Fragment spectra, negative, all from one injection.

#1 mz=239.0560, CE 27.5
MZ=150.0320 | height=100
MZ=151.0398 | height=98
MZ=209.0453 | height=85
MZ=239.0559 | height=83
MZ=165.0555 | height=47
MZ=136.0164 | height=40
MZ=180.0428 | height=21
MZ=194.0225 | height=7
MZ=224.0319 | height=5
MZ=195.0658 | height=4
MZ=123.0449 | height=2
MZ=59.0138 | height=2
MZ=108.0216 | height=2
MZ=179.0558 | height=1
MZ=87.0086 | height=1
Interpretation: Likely formula C11H12O6 ([M-H]-, ion C11H11O6-). Estimated probability 0.96.
Fragment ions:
  239.0559 precursor
  209.0453 C10H9O5- (CH2O lost)
  180.0428 C9H8O4-•
  165.0555 C9H9O3- (C2H2O3 lost)
  151.0398 C8H7O3- (C3H4O3 lost)
  150.0320 C8H6O3-•
  136.0164 C7H4O3-•

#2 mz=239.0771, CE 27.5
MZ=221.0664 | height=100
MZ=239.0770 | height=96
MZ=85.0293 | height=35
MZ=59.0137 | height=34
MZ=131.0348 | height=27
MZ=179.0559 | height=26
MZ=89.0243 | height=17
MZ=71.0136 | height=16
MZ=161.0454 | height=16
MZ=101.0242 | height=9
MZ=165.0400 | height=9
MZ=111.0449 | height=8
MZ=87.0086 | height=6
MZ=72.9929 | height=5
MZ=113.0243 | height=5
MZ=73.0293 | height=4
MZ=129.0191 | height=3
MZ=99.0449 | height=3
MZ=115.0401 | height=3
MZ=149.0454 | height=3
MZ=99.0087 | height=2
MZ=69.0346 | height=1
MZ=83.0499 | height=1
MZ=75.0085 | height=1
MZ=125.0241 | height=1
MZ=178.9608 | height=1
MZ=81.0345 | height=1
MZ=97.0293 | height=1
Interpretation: Composition C8H15O8-; not identified further. Estimated probability 0.99.
Fragment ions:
  239.0770 precursor
  221.0664 C8H13O7- (H2O lost)
  179.0559 C6H11O6- (C2H4O2 lost)
  165.0400 C5H9O6- (C3H6O2 lost)
  161.0454 C6H9O5- (C2H6O3 lost)
  131.0348 C5H7O4-
  113.0243 C5H5O3-
  111.0449 C6H7O2-
  101.0242 C4H5O3-
  89.0243 C3H5O3-
  87.0086 C3H3O3-
  85.0293 C4H5O2-
  72.9929 C2HO3-
  71.0136 C3H3O2-
  59.0137 C2H3O2-

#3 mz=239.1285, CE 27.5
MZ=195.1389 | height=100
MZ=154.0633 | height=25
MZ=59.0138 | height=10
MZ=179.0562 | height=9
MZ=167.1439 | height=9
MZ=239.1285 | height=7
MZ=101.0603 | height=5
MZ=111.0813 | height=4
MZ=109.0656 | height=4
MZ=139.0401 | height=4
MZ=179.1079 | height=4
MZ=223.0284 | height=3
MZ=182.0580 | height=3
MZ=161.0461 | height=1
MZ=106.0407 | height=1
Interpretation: Composition C13H19O4-; not identified further. Estimated probability 0.99.
Fragment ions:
  239.1285 precursor
  195.1389 C12H19O2- (CO2 lost)
  167.1439 C11H19O- (C2O3 lost)
  154.0633 C8H10O3-•
  111.0813 C7H11O-
  101.0603 C5H9O2-
  59.0138 C2H3O2-

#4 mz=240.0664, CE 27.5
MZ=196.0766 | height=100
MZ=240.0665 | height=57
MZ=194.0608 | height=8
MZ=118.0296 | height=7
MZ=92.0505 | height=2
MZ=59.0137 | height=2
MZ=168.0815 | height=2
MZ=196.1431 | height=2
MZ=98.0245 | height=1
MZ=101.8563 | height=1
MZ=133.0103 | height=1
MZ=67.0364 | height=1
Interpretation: Composition C14H10NO3-; not identified further. Likely class: Benzene and substituted derivatives. Estimated probability 1.00.
Fragment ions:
  240.0665 precursor
  196.0766 C13H10NO- (CO2 lost)
  194.0608 C13H8NO- (CH2O2 lost)
  118.0296 C7H4NO-

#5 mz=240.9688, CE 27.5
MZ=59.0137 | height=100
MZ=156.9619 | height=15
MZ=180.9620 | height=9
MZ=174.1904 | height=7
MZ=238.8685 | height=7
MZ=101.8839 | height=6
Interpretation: Unassigned.

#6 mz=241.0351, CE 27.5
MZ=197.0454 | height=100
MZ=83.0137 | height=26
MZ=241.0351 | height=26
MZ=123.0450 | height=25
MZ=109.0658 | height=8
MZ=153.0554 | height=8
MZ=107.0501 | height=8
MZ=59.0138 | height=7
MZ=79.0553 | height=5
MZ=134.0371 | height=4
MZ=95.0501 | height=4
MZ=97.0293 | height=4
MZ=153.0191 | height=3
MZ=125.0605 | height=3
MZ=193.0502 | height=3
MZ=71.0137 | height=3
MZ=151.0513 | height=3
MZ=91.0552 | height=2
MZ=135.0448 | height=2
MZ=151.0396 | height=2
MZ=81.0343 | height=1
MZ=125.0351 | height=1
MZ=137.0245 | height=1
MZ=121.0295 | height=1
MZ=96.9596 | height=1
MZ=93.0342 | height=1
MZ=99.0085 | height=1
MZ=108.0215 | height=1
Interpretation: Likely formula C10H10O7 ([M-H]-, ion C10H9O7-). Estimated probability 0.91.
Chance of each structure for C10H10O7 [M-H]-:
  23% O=C(O)C1CC2C(=O)OC(=O)C2CC1C(=O)O
  6% O=C(O)CCC1=C(CCC(=O)O)C(=O)OC1=O (in silico)
  71% something else
Fragment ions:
  241.0351 precursor
  197.0454 C9H9O5- (CO2 lost)
  153.0554 C8H9O3- (C2O4 lost)
  123.0450 C7H7O2-
  109.0658 C7H9O-
  107.0501 C7H7O-
  83.0137 C4H3O2-
  79.0553 C6H7-
  59.0138 C2H3O2-

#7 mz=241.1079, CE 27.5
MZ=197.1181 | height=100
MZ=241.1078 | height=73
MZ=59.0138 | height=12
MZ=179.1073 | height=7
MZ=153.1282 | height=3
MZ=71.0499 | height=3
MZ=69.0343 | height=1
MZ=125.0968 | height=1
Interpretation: Likely formula C12H18O5 ([M-H]-, ion C12H17O5-). Estimated probability 0.99.
Fragment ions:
  241.1078 precursor
  197.1181 C11H17O3- (CO2 lost)
  179.1073 C11H15O2- (CH2O3 lost)
  59.0138 C2H3O2-

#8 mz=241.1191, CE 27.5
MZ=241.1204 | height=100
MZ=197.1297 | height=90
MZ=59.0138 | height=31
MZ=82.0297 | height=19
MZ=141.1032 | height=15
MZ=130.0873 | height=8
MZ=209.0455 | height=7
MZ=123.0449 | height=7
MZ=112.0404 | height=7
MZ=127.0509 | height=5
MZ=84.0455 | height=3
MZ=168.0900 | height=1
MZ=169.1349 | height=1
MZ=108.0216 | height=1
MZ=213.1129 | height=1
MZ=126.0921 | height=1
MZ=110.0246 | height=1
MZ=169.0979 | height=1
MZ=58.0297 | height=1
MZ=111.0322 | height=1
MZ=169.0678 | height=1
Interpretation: Likely formula C11H18N2O4 ([M-H]-, ion C11H17N2O4-). Likely class: Carboxylic acids and derivatives. Estimated probability 0.97.
Chance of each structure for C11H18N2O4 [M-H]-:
  41% Pyroglutamylleucine, CC(C)CC(NC(=O)C1CCC(=O)N1)C(=O)O
  28% PyroglutamylIsoleucine, CCC(C)C(NC(=O)C1CCC(=O)N1)C(=O)O
  5% 2-[(5-oxopyrrolidine-2-carbonyl)amino]hexanoic acid, CCCCC(NC(=O)C1CCC(=O)N1)C(=O)O
  26% something else
Fragment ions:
  241.1204 precursor
  197.1297 C10H17N2O2- (CO2 lost)
  141.1032 C7H13N2O-
  130.0873 C6H12NO2-
  127.0509 C5H7N2O2-
  123.0449 C7H7O2-
  112.0404 C5H6NO2-
  82.0297 C4H4NO-
  59.0138 C2H3O2-

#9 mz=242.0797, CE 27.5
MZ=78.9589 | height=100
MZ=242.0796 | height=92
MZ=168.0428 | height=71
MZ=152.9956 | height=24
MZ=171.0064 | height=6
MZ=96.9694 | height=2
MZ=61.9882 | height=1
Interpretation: Composition C7H17NO6P-; not identified further. Estimated probability 1.00.
Fragment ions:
  242.0796 precursor
  171.0064 C3H8O6P- (C4H9N lost)
  168.0428 C4H11NO4P- (C3H6O2 lost)
  152.9956 C3H6O5P- (C4H11NO lost)
  78.9589 O3P-

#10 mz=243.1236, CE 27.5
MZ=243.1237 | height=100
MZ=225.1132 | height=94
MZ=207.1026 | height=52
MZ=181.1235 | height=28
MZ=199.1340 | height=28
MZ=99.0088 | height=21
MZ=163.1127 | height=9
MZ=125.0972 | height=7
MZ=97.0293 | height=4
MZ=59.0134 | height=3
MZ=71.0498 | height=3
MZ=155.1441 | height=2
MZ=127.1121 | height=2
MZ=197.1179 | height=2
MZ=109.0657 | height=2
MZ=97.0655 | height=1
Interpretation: C12H20O5, seen as [M-H]-. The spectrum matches 4-Oxododecanedioic acid, O=C(CCCCCCCC(=O)O)CCC(=O)O (MSI level 2). (Organic acids and derivatives / Keto acids and derivatives).
Fragment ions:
  243.1237 precursor
  225.1132 C12H17O4- (H2O lost)
  207.1026 C12H15O3- (2 H2O lost)
  199.1340 C11H19O3- (CO2 lost)
  197.1179 C11H17O3- (CH2O2 lost)
  181.1235 C11H17O2- (CH2O3 lost)
  163.1127 C11H15O- (CH4O4 lost)
  155.1441 C10H19O- (C2O4 lost)
  125.0972 C8H13O-
  109.0657 C7H9O-
  99.0088 C4H3O3- from *C(=O)CCC(=O)O
  97.0293 C5H5O2-
  71.0498 C4H7O-
  59.0134 C2H3O2- acetate or sugar cross-ring ion

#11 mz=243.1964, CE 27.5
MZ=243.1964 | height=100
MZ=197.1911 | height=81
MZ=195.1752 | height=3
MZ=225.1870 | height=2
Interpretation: Composition C14H27O3-; not identified further. Likely class: Fatty Acyls. Estimated probability 1.00.
Fragment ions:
  243.1964 precursor
  197.1911 C13H25O- (CH2O2 lost)

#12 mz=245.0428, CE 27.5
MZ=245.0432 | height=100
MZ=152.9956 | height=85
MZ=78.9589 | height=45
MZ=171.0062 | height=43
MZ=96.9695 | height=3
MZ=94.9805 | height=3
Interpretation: Composition C6H14O8P-; not identified further. Estimated probability 1.00.
Fragment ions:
  245.0432 precursor
  171.0062 C3H8O6P- (C3H6O2 lost)
  152.9956 C3H6O5P- (C3H8O3 lost)
  96.9695 H2O4P-
  78.9589 O3P-

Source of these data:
Study organism: Oryza sativa
Instrument: Q Exactive
Project: Reference metabolome of Oryza sativa, several tissues, redundant spectra removed
